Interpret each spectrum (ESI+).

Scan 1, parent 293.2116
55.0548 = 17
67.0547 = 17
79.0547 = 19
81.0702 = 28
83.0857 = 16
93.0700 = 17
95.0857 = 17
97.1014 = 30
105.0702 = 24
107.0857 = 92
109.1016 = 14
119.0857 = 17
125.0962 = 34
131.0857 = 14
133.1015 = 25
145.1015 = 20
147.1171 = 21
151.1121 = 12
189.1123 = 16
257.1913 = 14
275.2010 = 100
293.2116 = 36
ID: Composition C18H29O3+; not identified further. It comes off at 7.2 min.

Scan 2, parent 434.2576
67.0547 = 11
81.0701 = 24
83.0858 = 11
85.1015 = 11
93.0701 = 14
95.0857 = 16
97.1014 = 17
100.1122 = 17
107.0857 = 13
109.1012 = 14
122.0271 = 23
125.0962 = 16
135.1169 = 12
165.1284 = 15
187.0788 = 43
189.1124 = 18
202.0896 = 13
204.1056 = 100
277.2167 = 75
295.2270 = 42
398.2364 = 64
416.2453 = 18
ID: Main product ions: 398.2364 C21H36NO4S+, 295.2270 C18H31O3+, 277.2167 C18H29O2+, 204.1056 C9H18NO2S+, 187.0788 C9H15O2S+, 81.0701 C6H9+. C21H40NO6S+; most likely C21H39NO6S as [M+H]+. No structure assigned. It comes off at 7.2 min.

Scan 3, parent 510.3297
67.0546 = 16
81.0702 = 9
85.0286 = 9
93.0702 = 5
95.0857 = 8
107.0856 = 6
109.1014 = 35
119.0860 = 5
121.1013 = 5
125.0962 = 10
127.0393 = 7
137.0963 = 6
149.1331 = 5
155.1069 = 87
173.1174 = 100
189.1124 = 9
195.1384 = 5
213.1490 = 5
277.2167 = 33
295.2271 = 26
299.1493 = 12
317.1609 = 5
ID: Main product ions: 277.2167 C18H29O2+, 173.1174 C9H17O3+, 155.1069 C9H15O2+, 109.1014 C8H13+. C24H48NO10+; most likely C24H44O10 as [M+NH4]+. No structure assigned. It comes off at 7.3 min.

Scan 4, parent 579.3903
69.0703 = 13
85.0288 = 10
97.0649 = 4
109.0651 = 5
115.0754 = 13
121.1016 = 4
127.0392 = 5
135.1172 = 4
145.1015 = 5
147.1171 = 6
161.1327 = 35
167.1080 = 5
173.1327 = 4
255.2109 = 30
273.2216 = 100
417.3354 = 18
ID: Peaks explained: 417.3354 C27H45O3+, 273.2216 C19H29O+, 255.2109 C19H27+, 161.1327 C12H17+, 115.0754 C6H11O2+, 69.0703 C5H9+. [M+H]+ of C33H54O8: Timosaponin a1, CC1CCC2(OC1)OC1CC3C4CCC5CC(OC6OC(CO)C(O)C(O)C6O)CCC5(C)C4CCC3(C)C1C2C, or an isomer much like it. It comes off at 7.3 min.
Possible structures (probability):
Timosaponin a1, CC1CCC2(OC1)OC1CC3C4CCC5CC(OC6OC(CO)C(O)C(O)C6O)CCC5(C)C4CCC3(C)C1C2C as [M+H]+, p=0.37
Asparagoside B, CC(CCC1(O)OC2CC3C4CCC5CC(O)CCC5(C)C4CCC3(C)C2C1C)COC1OC(CO)C(O)C(O)C1O as [M+H-H2O]+, p=0.05
CC1CCC2(OC1)OC1CC3C4CCC5CC(OC(O)C(O)=C(O)C(O)CCO)CCC5(C)C4CCC3(C)C1C2C as [M+H]+, p=0.03
not listed, p=0.55

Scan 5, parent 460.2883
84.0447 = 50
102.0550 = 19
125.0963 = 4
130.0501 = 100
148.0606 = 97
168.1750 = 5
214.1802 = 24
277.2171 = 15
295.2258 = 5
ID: Main product ions: 148.0606 C5H10NO4+, 130.0501 C5H8NO3+, 84.0447 C4H6NO+. C23H42NO8+; most likely C23H41NO8 as [M+H]+. No structure assigned. Class: Carboxylic acids and derivatives. It comes off at 7.3 min.

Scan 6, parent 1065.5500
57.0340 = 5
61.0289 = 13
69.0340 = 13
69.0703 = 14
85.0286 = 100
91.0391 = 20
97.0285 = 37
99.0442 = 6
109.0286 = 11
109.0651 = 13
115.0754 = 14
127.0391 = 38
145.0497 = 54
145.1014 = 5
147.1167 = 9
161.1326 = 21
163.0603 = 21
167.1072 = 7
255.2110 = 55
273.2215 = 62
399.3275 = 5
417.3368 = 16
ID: Peaks explained: 273.2215 C19H29O+, 255.2110 C19H27+, 145.0497 C6H9O4+, 85.0286 C4H5O2+. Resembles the [M+H]+ spectrum of Shatavarin I (CC(CCC1(O)OC2CC3C4CCC5CC(OC6OC(CO)C(OC7OC(C)C(O)C(O)C7O)C(O)C6OC6OC(CO)C(O)C(O)C6O)CCC5(C)C4CCC3(C)C2C1C)COC1OC(CO)C(O)C(O)C1O, m/z 1067.5633); the precursor differs by -H2. Formula C51H84O23, [M+H]+. The link is tentative. It comes off at 7.3 min.

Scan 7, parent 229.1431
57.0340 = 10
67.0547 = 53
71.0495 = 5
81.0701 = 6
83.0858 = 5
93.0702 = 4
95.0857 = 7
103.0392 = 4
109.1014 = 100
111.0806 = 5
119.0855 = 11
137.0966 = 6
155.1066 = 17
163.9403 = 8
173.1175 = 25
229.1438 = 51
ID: Main product ions: 173.1175 C9H17O3+, 155.1066 C9H15O2+, 119.0855 C9H11+, 109.1014 C8H13+, 67.0547 C5H7+, 57.0340 C3H5O+. C12H21O4+; most likely C12H20O4 as [M+H]+. No structure assigned. It comes off at 7.3 min.

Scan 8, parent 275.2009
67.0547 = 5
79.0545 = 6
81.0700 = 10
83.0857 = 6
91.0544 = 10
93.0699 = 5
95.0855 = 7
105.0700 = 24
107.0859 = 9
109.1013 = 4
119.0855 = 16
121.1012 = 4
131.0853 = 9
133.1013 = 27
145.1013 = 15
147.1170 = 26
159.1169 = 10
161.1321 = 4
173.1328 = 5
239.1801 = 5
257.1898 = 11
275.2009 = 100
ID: Fragments: 147.1170 C11H15+, 133.1013 C10H13+. Composition C18H27O2+; not identified further. Class: Fatty Acyls. It comes off at 7.3 min.

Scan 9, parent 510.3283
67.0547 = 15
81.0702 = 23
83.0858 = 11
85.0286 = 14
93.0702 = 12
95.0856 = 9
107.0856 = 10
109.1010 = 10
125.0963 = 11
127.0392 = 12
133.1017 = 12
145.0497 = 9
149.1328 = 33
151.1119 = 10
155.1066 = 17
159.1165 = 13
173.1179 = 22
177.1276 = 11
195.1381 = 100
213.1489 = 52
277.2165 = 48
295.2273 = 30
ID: Main product ions: 213.1489 C12H21O3+, 195.1381 C12H19O2+. C24H48NO10+; most likely C24H44O10 as [M+NH4]+. No structure assigned. Class: Fatty Acyls. It comes off at 7.4 min.

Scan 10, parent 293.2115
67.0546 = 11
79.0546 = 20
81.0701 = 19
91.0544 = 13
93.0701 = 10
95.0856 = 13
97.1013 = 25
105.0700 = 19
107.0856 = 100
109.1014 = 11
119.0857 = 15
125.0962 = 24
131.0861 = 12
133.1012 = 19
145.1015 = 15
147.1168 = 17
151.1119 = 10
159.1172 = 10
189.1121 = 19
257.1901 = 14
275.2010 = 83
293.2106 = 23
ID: Assigned ions: 275.2010 C18H27O2+, 107.0856 C8H11+, 97.1013 C7H13+. Composition C18H29O3+; not identified further. Class: Fatty Acyls. It comes off at 7.4 min.

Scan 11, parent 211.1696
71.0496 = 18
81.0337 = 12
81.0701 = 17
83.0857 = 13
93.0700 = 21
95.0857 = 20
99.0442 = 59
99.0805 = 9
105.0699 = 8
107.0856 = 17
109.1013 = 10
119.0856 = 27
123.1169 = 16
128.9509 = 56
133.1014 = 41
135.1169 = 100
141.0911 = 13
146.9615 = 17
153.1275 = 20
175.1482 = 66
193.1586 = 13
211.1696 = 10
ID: Peaks explained: 175.1482 C13H19+, 135.1169 C10H15+, 133.1014 C10H13+, 99.0442 C5H7O2+, 95.0857 C7H11+, 93.0700 C7H9+. C13H23O2+; most likely C13H22O2 as [M+H]+. No structure assigned. It comes off at 7.4 min.

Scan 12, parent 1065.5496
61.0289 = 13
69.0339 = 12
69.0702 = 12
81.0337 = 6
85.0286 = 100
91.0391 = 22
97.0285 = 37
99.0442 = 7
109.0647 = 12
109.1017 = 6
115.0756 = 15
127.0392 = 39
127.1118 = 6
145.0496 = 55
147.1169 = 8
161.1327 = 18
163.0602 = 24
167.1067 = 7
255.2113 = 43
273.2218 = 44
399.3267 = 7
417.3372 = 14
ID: Fragment formulas: 273.2218 C19H29O+, 255.2113 C19H27+, 145.0496 C6H9O4+, 85.0286 C4H5O2+. Level 3: related to the [M+H]+ ion of Shatavarin I, CC(CCC1(O)OC2CC3C4CCC5CC(OC6OC(CO)C(OC7OC(C)C(O)C(O)C7O)C(O)C6OC6OC(CO)C(O)C(O)C6O)CCC5(C)C4CCC3(C)C2C1C)COC1OC(CO)C(O)C(O)C1O, with -H2 (-2.0157 Da). Ion C51H85O23+, neutral C51H84O23. The link is tentative. It comes off at 7.4 min.

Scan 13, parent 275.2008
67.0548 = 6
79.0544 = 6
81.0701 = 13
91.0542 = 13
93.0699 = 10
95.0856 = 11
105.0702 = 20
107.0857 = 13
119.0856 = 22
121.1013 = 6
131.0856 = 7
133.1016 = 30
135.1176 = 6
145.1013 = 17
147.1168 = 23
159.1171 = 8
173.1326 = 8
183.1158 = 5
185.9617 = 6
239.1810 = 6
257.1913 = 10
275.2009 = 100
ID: Peaks explained: 147.1168 C11H15+, 145.1013 C11H13+, 133.1016 C10H13+, 119.0856 C9H11+, 105.0702 C8H9+, 81.0701 C6H9+. Composition C18H27O2+; not identified further. Class: Fatty Acyls. It comes off at 7.4 min.

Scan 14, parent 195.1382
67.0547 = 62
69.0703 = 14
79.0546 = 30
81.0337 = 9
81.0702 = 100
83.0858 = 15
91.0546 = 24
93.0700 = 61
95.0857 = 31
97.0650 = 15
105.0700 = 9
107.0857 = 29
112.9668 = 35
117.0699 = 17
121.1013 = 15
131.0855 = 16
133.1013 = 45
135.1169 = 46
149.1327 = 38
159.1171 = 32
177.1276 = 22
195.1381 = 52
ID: Assigned ions: 149.1327 C11H17+, 135.1169 C10H15+, 133.1013 C10H13+, 93.0700 C7H9+, 81.0702 C6H9+, 67.0547 C5H7+. Composition C12H19O2+; not identified further. It comes off at 7.4 min.

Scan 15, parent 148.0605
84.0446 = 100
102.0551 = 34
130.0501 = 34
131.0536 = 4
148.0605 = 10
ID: The precursor loses H2O (water) to 130.0501, CH2O2 (formic acid (or H2O + CO)) to 102.0551. Neutral formula C5H9NO4 ([M+H]+); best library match glutamic acid, SMILES NC(CCC(=O)O)C(=O)O. Compound class: Carboxylic acids and derivatives. It comes off at 7.4 min.

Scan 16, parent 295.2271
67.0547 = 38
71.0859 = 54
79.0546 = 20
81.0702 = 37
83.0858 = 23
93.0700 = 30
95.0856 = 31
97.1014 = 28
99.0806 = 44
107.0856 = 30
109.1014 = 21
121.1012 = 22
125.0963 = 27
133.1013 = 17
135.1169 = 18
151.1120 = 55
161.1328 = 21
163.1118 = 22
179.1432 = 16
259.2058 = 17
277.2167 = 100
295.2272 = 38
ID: Fragment formulas: 277.2167 C18H29O2+, 151.1120 C10H15O+. Composition C18H31O3+; not identified further. Class: Fatty Acyls. Possibly formed in the source. It comes off at 7.4 min.

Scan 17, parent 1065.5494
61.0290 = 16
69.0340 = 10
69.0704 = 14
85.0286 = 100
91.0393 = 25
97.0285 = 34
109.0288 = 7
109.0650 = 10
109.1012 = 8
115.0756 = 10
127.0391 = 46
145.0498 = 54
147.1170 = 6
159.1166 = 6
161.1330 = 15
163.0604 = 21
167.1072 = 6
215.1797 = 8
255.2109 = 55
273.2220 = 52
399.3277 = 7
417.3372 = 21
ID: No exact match. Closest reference: Shatavarin I, CC(CCC1(O)OC2CC3C4CCC5CC(OC6OC(CO)C(OC7OC(C)C(O)C(O)C7O)C(O)C6OC6OC(CO)C(O)C(O)C6O)CCC5(C)C4CCC3(C)C2C1C)COC1OC(CO)C(O)C(O)C1O ([M+H]+ 1067.5633), shifted by -2.0157 (-H2). Ion C51H85O23+, neutral C51H84O23. The formula is firmer than the structure. It comes off at 7.5 min.

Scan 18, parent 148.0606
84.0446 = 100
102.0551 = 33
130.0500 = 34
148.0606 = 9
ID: Losses: H2O (water) to 130.0500, CH2O2 (formic acid (or H2O + CO)) to 102.0551. Neutral formula C5H9NO4 ([M+H]+); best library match glutamic acid, SMILES NC(CCC(=O)O)C(=O)O. (Carboxylic acids and derivatives). It comes off at 7.5 min.

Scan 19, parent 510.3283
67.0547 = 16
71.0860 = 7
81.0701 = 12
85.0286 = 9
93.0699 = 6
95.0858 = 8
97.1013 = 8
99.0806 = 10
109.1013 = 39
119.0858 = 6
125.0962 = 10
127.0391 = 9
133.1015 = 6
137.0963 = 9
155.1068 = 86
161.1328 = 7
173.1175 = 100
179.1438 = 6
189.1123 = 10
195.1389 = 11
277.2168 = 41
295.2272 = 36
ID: Peaks explained: 277.2168 C18H29O2+, 173.1175 C9H17O3+, 155.1068 C9H15O2+, 109.1013 C8H13+. C24H48NO10+; most likely C24H44O10 as [M+NH4]+. No structure assigned. It comes off at 7.5 min.

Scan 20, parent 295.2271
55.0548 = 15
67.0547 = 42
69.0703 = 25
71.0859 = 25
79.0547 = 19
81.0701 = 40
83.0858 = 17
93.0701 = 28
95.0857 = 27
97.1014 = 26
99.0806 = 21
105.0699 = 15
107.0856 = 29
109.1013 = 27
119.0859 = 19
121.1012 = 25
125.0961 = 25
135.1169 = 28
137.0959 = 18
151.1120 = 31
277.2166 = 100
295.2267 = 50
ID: Fragment formulas: 277.2166 C18H29O2+, 151.1120 C10H15O+, 107.0856 C8H11+, 93.0701 C7H9+, 81.0701 C6H9+, 67.0547 C5H7+. Composition C18H31O3+; not identified further. Class: Fatty Acyls. Possibly formed in the source. It comes off at 7.5 min.

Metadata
Acquired on: Q Exactive
Material: Tomato
Extract: methanol-water 1:1
Method: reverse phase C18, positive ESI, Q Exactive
Dataset: Burger ingredients common human diet
Tags: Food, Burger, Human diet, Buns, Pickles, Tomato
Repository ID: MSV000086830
